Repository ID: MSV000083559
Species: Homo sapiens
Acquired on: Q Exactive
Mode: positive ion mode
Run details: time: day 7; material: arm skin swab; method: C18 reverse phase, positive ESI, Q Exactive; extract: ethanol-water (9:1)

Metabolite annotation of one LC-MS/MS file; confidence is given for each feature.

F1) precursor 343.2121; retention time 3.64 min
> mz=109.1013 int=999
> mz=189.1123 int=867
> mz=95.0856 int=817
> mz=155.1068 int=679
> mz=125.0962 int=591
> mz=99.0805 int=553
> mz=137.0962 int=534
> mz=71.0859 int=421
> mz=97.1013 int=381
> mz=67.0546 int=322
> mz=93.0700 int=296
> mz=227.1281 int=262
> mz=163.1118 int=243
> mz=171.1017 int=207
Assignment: Composition C18H31O6+; not identified further.
Peak formulas, by exact mass: 67.0546: C5H7+ | 71.0859: C5H11+ | 93.0700: C7H9+ | 95.0856: C7H11+ | 97.1013: C7H13+ | 99.0805: C6H11O+ | 109.1013: C8H13+ | 137.0962: C9H13O+ | 155.1068: C9H15O2+ | 163.1118: C11H15O+ | 171.1017: C9H15O3+ | 189.1123: C9H17O4+ | 227.1281: C12H19O4+

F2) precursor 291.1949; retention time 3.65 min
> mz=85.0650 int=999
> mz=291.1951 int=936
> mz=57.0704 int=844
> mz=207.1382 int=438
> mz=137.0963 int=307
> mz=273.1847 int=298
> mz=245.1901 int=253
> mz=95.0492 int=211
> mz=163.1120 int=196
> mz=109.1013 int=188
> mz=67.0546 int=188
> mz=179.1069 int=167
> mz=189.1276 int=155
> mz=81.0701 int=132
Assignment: Composition C18H27O3+; not identified further.
Peak formulas, by exact mass: 57.0704: C4H9+ | 67.0546: C5H7+ | 81.0701: C6H9+ | 85.0650: C5H9O+ | 95.0492: C6H7O+ | 109.1013: C8H13+ | 137.0963: C9H13O+ | 163.1120: C11H15O+ | 179.1069: C11H15O2+ | 189.1276: C13H17O+ | 207.1382: C13H19O2+ loss of C5H8O | 245.1901: C17H25O+ loss of CH2O2 | 273.1847: C18H25O2+ loss of H2O | 291.1951: precursor

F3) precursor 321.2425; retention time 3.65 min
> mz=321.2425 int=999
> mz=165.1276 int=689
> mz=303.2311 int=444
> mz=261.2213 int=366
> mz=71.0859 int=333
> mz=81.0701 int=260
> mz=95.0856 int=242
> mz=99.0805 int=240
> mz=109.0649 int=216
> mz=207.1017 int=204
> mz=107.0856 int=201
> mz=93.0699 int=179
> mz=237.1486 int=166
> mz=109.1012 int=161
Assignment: Level 3: related to the [M+H-2H2O]+ ion of 8-hydroxy-8-(3-octyloxiran-2-yl)octanoic acid, CCCCCCCCC1OC1C(O)CCCCCCC(=O)O, with +C2H2O (+42.0106 Da). Ion formula C20H33O3+. The formula is firmer than the structure.
Peak formulas, by exact mass: 71.0859: C5H11+ | 81.0701: C6H9+ | 93.0699: C7H9+ | 95.0856: C7H11+ | 99.0805: C6H11O+ | 107.0856: C8H11+ | 109.0649: C7H9O+ | 109.1012: C8H13+ | 165.1276: C11H17O+ | 237.1486: C14H21O3+ loss of C6H12 | 261.2213: C18H29O+ loss of C2H4O2 | 303.2311: C20H31O2+ loss of H2O | 321.2425: precursor

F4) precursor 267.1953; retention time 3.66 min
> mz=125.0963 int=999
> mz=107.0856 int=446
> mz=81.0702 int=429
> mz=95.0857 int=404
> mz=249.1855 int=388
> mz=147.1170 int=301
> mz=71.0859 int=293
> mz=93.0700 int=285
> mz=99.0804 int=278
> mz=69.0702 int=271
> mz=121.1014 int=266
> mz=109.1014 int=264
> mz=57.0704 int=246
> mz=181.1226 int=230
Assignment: Composition C16H27O3+; not identified further.
Peak formulas, by exact mass: 57.0704: C4H9+ | 69.0702: C5H9+ | 71.0859: C5H11+ | 81.0702: C6H9+ | 93.0700: C7H9+ | 95.0857: C7H11+ | 99.0804: C6H11O+ | 107.0856: C8H11+ | 109.1014: C8H13+ | 147.1170: C11H15+ | 181.1226: C11H17O2+ loss of C5H10O | 249.1855: C16H25O2+ loss of H2O

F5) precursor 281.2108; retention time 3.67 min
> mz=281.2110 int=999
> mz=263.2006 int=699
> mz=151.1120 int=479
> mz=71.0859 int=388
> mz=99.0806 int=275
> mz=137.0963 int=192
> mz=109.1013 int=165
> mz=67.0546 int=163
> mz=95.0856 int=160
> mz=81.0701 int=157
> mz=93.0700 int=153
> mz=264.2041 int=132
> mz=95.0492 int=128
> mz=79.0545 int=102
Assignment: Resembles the [M+H]+ spectrum of FA 18:2;O (m/z 297.2424); the precursor differs by -CH4. So [M+H]+ of C17H28O3. The link is tentative.
Peak formulas, by exact mass: 67.0546: C5H7+ | 71.0859: C5H11+ | 79.0545: C6H7+ | 81.0701: C6H9+ | 93.0700: C7H9+ | 95.0492: C6H7O+ | 95.0856: C7H11+ | 99.0806: C6H11O+ | 109.1013: C8H13+ | 137.0963: C9H13O+ | 151.1120: C10H15O+ | 263.2006: C17H27O2+ loss of H2O | 281.2110: precursor

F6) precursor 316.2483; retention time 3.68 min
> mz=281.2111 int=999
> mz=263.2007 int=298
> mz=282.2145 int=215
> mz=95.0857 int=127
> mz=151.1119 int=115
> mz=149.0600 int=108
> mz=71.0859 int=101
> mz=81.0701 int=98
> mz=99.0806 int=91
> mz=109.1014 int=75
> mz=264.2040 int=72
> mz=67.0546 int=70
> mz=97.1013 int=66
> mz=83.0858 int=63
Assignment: Composition C17H34NO4+; not identified further.
Peak formulas, by exact mass: 67.0546: C5H7+ | 71.0859: C5H11+ | 81.0701: C6H9+ | 83.0858: C6H11+ | 95.0857: C7H11+ | 97.1013: C7H13+ | 99.0806: C6H11O+ | 109.1014: C8H13+ | 149.0600: C9H9O2+ | 151.1119: C10H15O+ | 263.2007: C17H27O2+ loss of 2 H2O + NH3 | 281.2111: C17H29O3+ loss of H2O + NH3

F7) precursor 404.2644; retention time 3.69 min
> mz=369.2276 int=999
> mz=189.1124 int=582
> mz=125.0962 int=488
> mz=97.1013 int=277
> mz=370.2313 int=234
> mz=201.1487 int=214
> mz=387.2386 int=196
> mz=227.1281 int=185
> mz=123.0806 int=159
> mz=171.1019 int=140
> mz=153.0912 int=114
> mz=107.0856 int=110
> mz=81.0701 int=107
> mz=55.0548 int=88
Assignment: Likely formula C20H34O7 ([M+NH4]+, ion C20H38NO7+).
Peak formulas, by exact mass: 55.0548: C4H7+ | 81.0701: C6H9+ | 97.1013: C7H13+ | 107.0856: C8H11+ | 153.0912: C9H13O2+ | 171.1019: C9H15O3+ | 189.1124: C9H17O4+ | 201.1487: C11H21O3+ | 227.1281: C12H19O4+ | 369.2276: C20H33O6+ loss of H2O + NH3 | 387.2386: C20H35O7+ loss of NH3

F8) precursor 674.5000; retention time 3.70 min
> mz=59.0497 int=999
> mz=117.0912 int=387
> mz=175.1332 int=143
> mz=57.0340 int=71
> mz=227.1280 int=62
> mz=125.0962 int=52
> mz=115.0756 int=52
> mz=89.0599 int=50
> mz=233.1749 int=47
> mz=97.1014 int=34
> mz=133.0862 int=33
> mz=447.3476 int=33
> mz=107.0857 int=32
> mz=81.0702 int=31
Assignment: Best structure, with high confidence: PPG (11), CC(O)COC(C)COC(C)COC(C)COC(C)COC(C)COC(C)COC(C)COC(C)COC(C)COC(C)CO (C33H68O12, [M+NH4]+). Likely class: Organooxygen compounds.
Chance of each structure for C33H68O12 [M+NH4]+: PPG (11), CC(O)COC(C)COC(C)COC(C)COC(C)COC(C)COC(C)COC(C)COC(C)COC(C)COC(C)CO, p=91% | none of these, p=9%
Peak formulas, by exact mass: 57.0340: C3H5O+ | 59.0497: C3H7O+ | 89.0599: C4H9O2+ (*COC(C)CO) | 115.0756: C6H11O2+ | 117.0912: C6H13O2+ | 175.1332: C9H19O3+ | 227.1280: C12H19O4+ | 233.1749: C12H25O4+

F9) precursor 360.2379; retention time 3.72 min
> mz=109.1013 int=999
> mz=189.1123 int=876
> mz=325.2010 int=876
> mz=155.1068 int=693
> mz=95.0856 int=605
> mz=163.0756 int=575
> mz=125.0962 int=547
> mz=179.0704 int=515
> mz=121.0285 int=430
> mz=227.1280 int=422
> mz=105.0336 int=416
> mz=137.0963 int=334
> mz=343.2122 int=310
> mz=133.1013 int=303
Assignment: Composition C18H34NO6+; not identified further.
Peak formulas, by exact mass: 95.0856: C7H11+ | 105.0336: C7H5O+ | 109.1013: C8H13+ | 121.0285: C7H5O2+ | 133.1013: C10H13+ | 137.0963: C9H13O+ | 155.1068: C9H15O2+ | 163.0756: C10H11O2+ | 179.0704: C10H11O3+ | 189.1123: C9H17O4+ | 227.1280: C12H19O4+ | 325.2010: C18H29O5+ loss of H2O + NH3 | 343.2122: C18H31O6+ loss of NH3

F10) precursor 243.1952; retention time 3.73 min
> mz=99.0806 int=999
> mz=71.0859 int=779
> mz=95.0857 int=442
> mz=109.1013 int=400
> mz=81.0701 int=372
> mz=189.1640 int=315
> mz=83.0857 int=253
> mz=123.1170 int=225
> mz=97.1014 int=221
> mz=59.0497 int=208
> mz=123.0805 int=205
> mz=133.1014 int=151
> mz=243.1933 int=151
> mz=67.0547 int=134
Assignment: Level 3: related to FA 18:2;O, with -C4H6 (-54.0470 Da). So [M+H]+ of C14H26O3. Treat the relationship as a lead only.
Peak formulas, by exact mass: 67.0547: C5H7+ | 71.0859: C5H11+ | 81.0701: C6H9+ | 83.0857: C6H11+ | 95.0857: C7H11+ | 97.1014: C7H13+ | 99.0806: C6H11O+ | 109.1013: C8H13+ | 123.1170: C9H15+ | 133.1014: C10H13+ | 189.1640: C14H21+ loss of 3 H2O | 243.1933: precursor

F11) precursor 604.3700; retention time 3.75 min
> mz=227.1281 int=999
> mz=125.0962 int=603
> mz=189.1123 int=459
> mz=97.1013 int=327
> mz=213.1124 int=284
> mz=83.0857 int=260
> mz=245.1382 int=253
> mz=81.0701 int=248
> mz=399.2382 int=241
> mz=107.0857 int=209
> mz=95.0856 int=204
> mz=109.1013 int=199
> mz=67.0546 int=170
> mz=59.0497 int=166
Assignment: Likely formula C30H50O11 ([M+NH4]+, ion C30H54NO11+).
Peak formulas, by exact mass: 59.0497: C3H7O+ | 67.0546: C5H7+ | 81.0701: C6H9+ | 83.0857: C6H11+ | 95.0856: C7H11+ | 97.1013: C7H13+ | 107.0857: C8H11+ | 109.1013: C8H13+ | 189.1123: C9H17O4+ | 213.1124: C11H17O4+ | 227.1281: C12H19O4+ | 245.1382: C12H21O5+ | 399.2382: C21H35O7+

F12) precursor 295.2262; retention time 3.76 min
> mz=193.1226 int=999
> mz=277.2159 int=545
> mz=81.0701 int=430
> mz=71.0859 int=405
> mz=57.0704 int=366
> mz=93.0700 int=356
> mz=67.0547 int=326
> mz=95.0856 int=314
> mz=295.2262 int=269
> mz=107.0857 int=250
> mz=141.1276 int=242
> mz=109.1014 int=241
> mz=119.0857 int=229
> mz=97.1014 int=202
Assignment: Composition C18H31O3+; not identified further.
Peak formulas, by exact mass: 57.0704: C4H9+ | 67.0547: C5H7+ | 71.0859: C5H11+ | 81.0701: C6H9+ | 93.0700: C7H9+ | 95.0856: C7H11+ | 97.1014: C7H13+ | 107.0857: C8H11+ | 109.1014: C8H13+ | 119.0857: C9H11+ | 141.1276: C9H17O+ | 193.1226: C12H17O2+ | 277.2159: C18H29O2+ loss of H2O | 295.2262: precursor

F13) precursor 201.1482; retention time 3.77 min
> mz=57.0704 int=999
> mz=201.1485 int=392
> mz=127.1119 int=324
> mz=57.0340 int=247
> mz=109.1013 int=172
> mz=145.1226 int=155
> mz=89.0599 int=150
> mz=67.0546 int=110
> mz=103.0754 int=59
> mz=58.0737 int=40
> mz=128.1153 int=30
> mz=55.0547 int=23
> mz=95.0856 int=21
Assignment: Composition C11H21O3+; not identified further.
Peak formulas, by exact mass: 57.0340: C3H5O+ | 57.0704: C4H9+ | 67.0546: C5H7+ | 103.0754: C5H11O2+ loss of C6H10O | 109.1013: C8H13+ loss of C3H8O3 | 127.1119: C8H15O+ loss of C3H6O2 | 145.1226: C8H17O2+ loss of C3H4O | 201.1485: precursor

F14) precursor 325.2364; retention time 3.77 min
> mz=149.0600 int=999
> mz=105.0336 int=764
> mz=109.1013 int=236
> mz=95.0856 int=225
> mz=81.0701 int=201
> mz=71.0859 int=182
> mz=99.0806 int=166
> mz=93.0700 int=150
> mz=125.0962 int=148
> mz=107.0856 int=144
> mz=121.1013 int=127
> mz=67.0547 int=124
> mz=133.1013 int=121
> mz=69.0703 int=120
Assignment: Likely formula C19H32O4 ([M+H]+, ion C19H33O4+).
Peak formulas, by exact mass: 67.0547: C5H7+ | 69.0703: C5H9+ | 71.0859: C5H11+ | 81.0701: C6H9+ | 93.0700: C7H9+ | 95.0856: C7H11+ | 99.0806: C6H11O+ | 105.0336: C7H5O+ | 107.0856: C8H11+ | 109.1013: C8H13+ | 133.1013: C10H13+ | 149.0600: C9H9O2+

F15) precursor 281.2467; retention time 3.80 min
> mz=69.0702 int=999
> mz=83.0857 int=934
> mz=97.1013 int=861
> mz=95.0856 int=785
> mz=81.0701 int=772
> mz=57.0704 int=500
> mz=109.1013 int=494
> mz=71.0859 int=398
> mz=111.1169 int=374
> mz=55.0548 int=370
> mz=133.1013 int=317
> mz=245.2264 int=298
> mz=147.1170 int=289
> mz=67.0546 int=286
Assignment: Composition C18H33O2+; not identified further.
Peak formulas, by exact mass: 55.0548: C4H7+ | 57.0704: C4H9+ | 67.0546: C5H7+ | 69.0702: C5H9+ | 71.0859: C5H11+ | 81.0701: C6H9+ | 83.0857: C6H11+ | 95.0856: C7H11+ | 97.1013: C7H13+ | 109.1013: C8H13+ | 111.1169: C8H15+ | 133.1013: C10H13+ | 147.1170: C11H15+ | 245.2264: C18H29+ loss of 2 H2O

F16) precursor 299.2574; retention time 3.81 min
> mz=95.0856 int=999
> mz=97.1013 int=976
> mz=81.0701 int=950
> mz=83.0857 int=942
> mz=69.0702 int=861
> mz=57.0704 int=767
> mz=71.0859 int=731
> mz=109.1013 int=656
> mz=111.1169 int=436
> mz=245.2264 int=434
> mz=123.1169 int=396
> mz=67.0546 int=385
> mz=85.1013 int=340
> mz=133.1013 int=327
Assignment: Composition C18H35O3+; not identified further.
Peak formulas, by exact mass: 57.0704: C4H9+ | 67.0546: C5H7+ | 69.0702: C5H9+ | 71.0859: C5H11+ | 81.0701: C6H9+ | 83.0857: C6H11+ | 85.1013: C6H13+ | 95.0856: C7H11+ | 97.1013: C7H13+ | 109.1013: C8H13+ | 111.1169: C8H15+ | 123.1169: C9H15+ | 133.1013: C10H13+ | 245.2264: C18H29+ loss of 3 H2O

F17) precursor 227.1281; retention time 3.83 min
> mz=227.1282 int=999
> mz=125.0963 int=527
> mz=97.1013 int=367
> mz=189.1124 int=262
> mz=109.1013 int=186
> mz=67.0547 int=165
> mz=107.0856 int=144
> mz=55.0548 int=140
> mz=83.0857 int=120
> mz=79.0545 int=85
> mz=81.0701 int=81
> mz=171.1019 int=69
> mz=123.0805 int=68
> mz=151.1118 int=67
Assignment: Composition C12H19O4+; not identified further. Possibly formed in the source.
Peak formulas, by exact mass: 55.0548: C4H7+ | 67.0547: C5H7+ | 79.0545: C6H7+ | 81.0701: C6H9+ | 83.0857: C6H11+ | 97.1013: C7H13+ | 107.0856: C8H11+ | 109.1013: C8H13+ | 151.1118: C10H15O+ loss of C2H4O3 | 171.1019: C9H15O3+ loss of C3H4O | 189.1124: C9H17O4+ loss of C3H2 | 227.1282: precursor

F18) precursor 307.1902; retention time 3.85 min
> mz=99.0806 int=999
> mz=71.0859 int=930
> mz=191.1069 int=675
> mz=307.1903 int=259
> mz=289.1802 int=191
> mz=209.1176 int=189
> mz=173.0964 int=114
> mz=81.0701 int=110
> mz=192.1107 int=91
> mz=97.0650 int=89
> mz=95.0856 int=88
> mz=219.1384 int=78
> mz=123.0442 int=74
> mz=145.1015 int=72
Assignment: Composition C18H27O4+; not identified further.
Peak formulas, by exact mass: 71.0859: C5H11+ | 81.0701: C6H9+ | 95.0856: C7H11+ | 97.0650: C6H9O+ | 99.0806: C6H11O+ | 123.0442: C7H7O2+ | 145.1015: C11H13+ | 173.0964: C12H13O+ | 191.1069: C12H15O2+ | 209.1176: C12H17O3+ loss of C6H10O | 219.1384: C14H19O2+ loss of C4H8O2 | 289.1802: C18H25O3+ loss of H2O | 307.1903: precursor

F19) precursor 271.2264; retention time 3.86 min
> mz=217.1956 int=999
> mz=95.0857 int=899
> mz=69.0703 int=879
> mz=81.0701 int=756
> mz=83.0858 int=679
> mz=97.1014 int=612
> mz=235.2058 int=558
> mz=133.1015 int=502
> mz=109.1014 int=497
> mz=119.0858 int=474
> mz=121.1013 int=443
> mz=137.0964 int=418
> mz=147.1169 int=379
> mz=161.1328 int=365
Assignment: Level 3: related to the [M+H]+ ion of 16-hydroxypalmitic acid, O=C(O)CCCCCCCCCCCCCCCO, with -H2 (-2.0157 Da). Likely C16H30O3, observed as [M+H]+. The scaffold is a hypothesis.
Peak formulas, by exact mass: 69.0703: C5H9+ | 81.0701: C6H9+ | 83.0858: C6H11+ | 95.0857: C7H11+ | 97.1014: C7H13+ | 109.1014: C8H13+ | 119.0858: C9H11+ | 133.1015: C10H13+ | 137.0964: C9H13O+ | 147.1169: C11H15+ | 217.1956: C16H25+ loss of 3 H2O | 235.2058: C16H27O+ loss of 2 H2O

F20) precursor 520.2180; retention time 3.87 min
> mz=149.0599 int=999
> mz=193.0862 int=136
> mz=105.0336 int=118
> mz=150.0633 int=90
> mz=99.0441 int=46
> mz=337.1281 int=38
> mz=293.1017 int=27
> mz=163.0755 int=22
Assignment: Likely formula C26H30O10 ([M+NH4]+, ion C26H34NO10+).
Chance of each structure for C26H30O10 [M+NH4]+: O=C(CCC(=O)OCCOCCOC(=O)c1ccccc1)OCCOCCOC(=O)c1ccccc1 (in silico), p=23% | none of these, p=77%
Peak formulas, by exact mass: 99.0441: C5H7O2+ | 105.0336: C7H5O+ | 149.0599: C9H9O2+ | 193.0862: C11H13O3+

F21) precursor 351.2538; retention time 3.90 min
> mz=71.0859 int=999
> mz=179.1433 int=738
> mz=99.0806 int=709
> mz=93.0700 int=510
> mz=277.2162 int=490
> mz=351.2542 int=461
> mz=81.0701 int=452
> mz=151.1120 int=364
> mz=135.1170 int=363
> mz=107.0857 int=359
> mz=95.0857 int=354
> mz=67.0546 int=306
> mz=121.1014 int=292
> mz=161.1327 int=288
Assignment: Composition C21H35O4+; not identified further.
Peak formulas, by exact mass: 67.0546: C5H7+ | 71.0859: C5H11+ | 81.0701: C6H9+ | 93.0700: C7H9+ | 95.0857: C7H11+ | 99.0806: C6H11O+ | 107.0857: C8H11+ | 135.1170: C10H15+ | 151.1120: C10H15O+ | 161.1327: C12H17+ | 179.1433: C12H19O+ | 277.2162: C18H29O2+ loss of C3H6O2 | 351.2542: precursor

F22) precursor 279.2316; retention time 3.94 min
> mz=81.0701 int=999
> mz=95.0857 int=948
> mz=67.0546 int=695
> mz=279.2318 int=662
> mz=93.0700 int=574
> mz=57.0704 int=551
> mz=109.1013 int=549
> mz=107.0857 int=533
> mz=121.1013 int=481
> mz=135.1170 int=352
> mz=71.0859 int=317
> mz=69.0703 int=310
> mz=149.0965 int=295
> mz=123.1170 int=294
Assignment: Composition C18H31O2+; not identified further. Likely class: Fatty Acyls.
Peak formulas, by exact mass: 57.0704: C4H9+ | 67.0546: C5H7+ | 69.0703: C5H9+ | 71.0859: C5H11+ | 81.0701: C6H9+ | 93.0700: C7H9+ | 95.0857: C7H11+ | 107.0857: C8H11+ | 109.1013: C8H13+ | 123.1170: C9H15+ | 135.1170: C10H15+ | 149.0965: C10H13O+ | 279.2318: precursor

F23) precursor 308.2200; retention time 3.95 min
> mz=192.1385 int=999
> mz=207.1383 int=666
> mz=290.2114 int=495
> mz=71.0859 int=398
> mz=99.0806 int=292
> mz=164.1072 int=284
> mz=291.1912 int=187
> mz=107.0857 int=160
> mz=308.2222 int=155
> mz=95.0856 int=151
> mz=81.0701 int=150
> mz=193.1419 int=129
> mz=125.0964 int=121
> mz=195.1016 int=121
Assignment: Composition C18H30NO3+; not identified further.
Peak formulas, by exact mass: 71.0859: C5H11+ | 81.0701: C6H9+ | 95.0856: C7H11+ | 99.0806: C6H11O+ | 107.0857: C8H11+ | 164.1072: C10H14NO+ | 192.1385: C12H18NO+ | 195.1016: C11H15O3+ | 207.1383: C13H19O2+ | 290.2114: C18H28NO2+ loss of H2O | 308.2222: precursor

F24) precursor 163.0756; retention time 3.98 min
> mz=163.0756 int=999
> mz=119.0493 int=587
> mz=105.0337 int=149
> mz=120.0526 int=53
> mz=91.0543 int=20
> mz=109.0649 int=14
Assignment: Composition C10H11O2+; not identified further.
Peak formulas, by exact mass: 105.0337: C7H5O+ loss of C3H6O | 119.0493: C8H7O+ loss of C2H4O | 163.0756: precursor

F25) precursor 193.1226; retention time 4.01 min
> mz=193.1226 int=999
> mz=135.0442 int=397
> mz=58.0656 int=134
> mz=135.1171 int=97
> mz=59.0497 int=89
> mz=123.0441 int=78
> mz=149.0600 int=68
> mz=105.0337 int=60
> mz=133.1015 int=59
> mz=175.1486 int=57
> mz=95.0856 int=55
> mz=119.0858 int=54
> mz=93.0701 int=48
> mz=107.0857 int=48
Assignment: Likely formula C12H16O2 ([M+H]+, ion C12H17O2+).
Peak formulas, by exact mass: 59.0497: C3H7O+ | 93.0701: C7H9+ | 95.0856: C7H11+ loss of C5H6O2 | 105.0337: C7H5O+ loss of C5H12O | 107.0857: C8H11+ loss of C4H6O2 | 119.0858: C9H11+ loss of C3H6O2 | 123.0441: C7H7O2+ loss of C5H10 | 133.1015: C10H13+ loss of C2H4O2 | 135.0442: C8H7O2+ loss of C4H10 | 135.1171: C10H15+ loss of C2H2O2 | 149.0600: C9H9O2+ loss of C3H8 | 193.1226: precursor

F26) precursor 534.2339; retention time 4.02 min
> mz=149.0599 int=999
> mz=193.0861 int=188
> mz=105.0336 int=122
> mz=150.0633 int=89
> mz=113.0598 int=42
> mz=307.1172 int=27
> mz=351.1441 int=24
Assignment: Likely formula C27H32O10 ([M+NH4]+, ion C27H36NO10+).
Chance of each structure for C27H32O10 [M+NH4]+: O=C(CCCC(=O)OCCOCCOC(=O)c1ccccc1)OCCOCCOC(=O)c1ccccc1 (in silico), p=20% | none of these, p=80%
Peak formulas, by exact mass: 105.0336: C7H5O+ | 113.0598: C6H9O2+ | 149.0599: C9H9O2+ | 193.0861: C11H13O3+

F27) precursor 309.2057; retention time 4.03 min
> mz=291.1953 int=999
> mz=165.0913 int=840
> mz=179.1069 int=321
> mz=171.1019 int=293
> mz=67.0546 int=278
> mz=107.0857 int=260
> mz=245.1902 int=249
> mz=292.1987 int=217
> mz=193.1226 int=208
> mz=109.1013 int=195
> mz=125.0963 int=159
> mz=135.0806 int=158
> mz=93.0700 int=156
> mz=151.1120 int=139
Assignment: Likely formula C18H28O4 ([M+H]+, ion C18H29O4+).
Peak formulas, by exact mass: 67.0546: C5H7+ | 93.0700: C7H9+ | 107.0857: C8H11+ | 109.1013: C8H13+ | 135.0806: C9H11O+ | 151.1120: C10H15O+ | 165.0913: C10H13O2+ | 171.1019: C9H15O3+ | 179.1069: C11H15O2+ | 193.1226: C12H17O2+ | 245.1902: C17H25O+ loss of CH2O2 + H2O | 291.1953: C18H27O3+ loss of H2O

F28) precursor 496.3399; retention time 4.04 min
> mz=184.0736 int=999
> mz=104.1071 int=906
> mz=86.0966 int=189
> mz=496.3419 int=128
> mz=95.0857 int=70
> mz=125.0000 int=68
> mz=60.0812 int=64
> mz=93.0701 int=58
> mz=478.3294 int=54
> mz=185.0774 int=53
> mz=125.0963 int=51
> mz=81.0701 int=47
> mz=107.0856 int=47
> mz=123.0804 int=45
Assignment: [M+H]+ of LPC 16:0, C24H50NO7P (rule-based lipid annotation).
Peak formulas, by exact mass: 60.0812: C3H10N+ | 81.0701: C6H9+ | 86.0966: C5H12N+ | 93.0701: C7H9+ | 95.0857: C7H11+ | 104.1071: C5H14NO+ | 107.0856: C8H11+ | 125.0000: C2H6O4P+ | 184.0736: C5H15NO4P+ | 478.3294: C24H49NO6P+ loss of H2O | 496.3419: precursor

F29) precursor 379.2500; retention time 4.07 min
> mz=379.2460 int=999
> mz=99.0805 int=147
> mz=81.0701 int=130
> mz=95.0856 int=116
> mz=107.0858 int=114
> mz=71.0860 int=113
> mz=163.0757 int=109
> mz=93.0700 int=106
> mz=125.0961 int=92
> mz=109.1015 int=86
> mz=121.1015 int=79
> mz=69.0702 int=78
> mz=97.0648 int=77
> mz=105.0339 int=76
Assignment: Best ion formula, uncertain: C22H35O5+.
Peak formulas, by exact mass: 69.0702: C5H9+ | 71.0860: C5H11+ | 81.0701: C6H9+ | 93.0700: C7H9+ | 95.0856: C7H11+ | 97.0648: C6H9O+ | 99.0805: C6H11O+ | 105.0339: C7H5O+ | 107.0858: C8H11+ | 109.1015: C8H13+ | 163.0757: C10H11O2+ | 379.2460: precursor

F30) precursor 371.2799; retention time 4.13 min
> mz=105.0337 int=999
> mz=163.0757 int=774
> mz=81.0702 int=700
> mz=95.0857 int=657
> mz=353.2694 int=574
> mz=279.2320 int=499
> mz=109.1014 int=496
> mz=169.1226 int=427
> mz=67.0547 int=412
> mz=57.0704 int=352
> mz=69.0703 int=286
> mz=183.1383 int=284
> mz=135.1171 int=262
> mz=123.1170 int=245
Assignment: Likely formula C21H38O5 ([M+H]+, ion C21H39O5+).
Peak formulas, by exact mass: 57.0704: C4H9+ | 67.0547: C5H7+ | 69.0703: C5H9+ | 81.0702: C6H9+ | 95.0857: C7H11+ | 105.0337: C7H5O+ | 109.1014: C8H13+ | 123.1170: C9H15+ | 135.1171: C10H15+ | 163.0757: C10H11O2+ | 169.1226: C10H17O2+ | 183.1383: C11H19O2+ | 279.2320: C18H31O2+ loss of C3H8O3 | 353.2694: C21H37O4+ loss of H2O

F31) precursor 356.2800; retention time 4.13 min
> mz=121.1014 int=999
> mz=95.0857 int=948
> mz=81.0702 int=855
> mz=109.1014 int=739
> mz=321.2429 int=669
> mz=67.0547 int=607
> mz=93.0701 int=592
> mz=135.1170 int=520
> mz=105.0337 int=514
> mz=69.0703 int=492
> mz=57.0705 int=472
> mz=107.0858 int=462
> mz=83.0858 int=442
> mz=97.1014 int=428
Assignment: Likely formula C20H34O4 ([M+NH4]+, ion C20H38NO4+).
Peak formulas, by exact mass: 57.0705: C4H9+ | 67.0547: C5H7+ | 69.0703: C5H9+ | 81.0702: C6H9+ | 83.0858: C6H11+ | 93.0701: C7H9+ | 95.0857: C7H11+ | 97.1014: C7H13+ | 105.0337: C7H5O+ | 107.0858: C8H11+ | 109.1014: C8H13+ | 135.1170: C10H15+ | 321.2429: C20H33O3+ loss of H2O + NH3

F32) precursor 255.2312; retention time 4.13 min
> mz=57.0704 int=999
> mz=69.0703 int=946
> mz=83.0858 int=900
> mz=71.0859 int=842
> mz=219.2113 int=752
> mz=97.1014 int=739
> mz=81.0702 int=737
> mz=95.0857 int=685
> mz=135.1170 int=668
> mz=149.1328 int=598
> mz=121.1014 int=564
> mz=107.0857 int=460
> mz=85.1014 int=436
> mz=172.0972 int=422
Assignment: Composition C16H31O2+; not identified further.
Peak formulas, by exact mass: 57.0704: C4H9+ | 69.0703: C5H9+ | 71.0859: C5H11+ | 81.0702: C6H9+ | 83.0858: C6H11+ | 85.1014: C6H13+ | 95.0857: C7H11+ | 97.1014: C7H13+ | 107.0857: C8H11+ | 135.1170: C10H15+ | 219.2113: C16H27+ loss of 2 H2O

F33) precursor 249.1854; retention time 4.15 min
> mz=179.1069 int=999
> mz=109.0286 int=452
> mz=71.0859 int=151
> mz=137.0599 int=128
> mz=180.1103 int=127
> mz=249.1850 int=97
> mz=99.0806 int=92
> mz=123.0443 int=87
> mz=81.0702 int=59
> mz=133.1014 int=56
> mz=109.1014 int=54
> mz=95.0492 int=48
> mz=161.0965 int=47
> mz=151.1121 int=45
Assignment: Composition C16H25O2+; not identified further.
Peak formulas, by exact mass: 71.0859: C5H11+ | 81.0702: C6H9+ | 95.0492: C6H7O+ | 99.0806: C6H11O+ | 109.0286: C6H5O2+ | 109.1014: C8H13+ | 123.0443: C7H7O2+ | 133.1014: C10H13+ | 137.0599: C8H9O2+ | 151.1121: C10H15O+ loss of C6H10O | 161.0965: C11H13O+ loss of C5H12O | 179.1069: C11H15O2+ loss of C5H10 | 249.1850: precursor
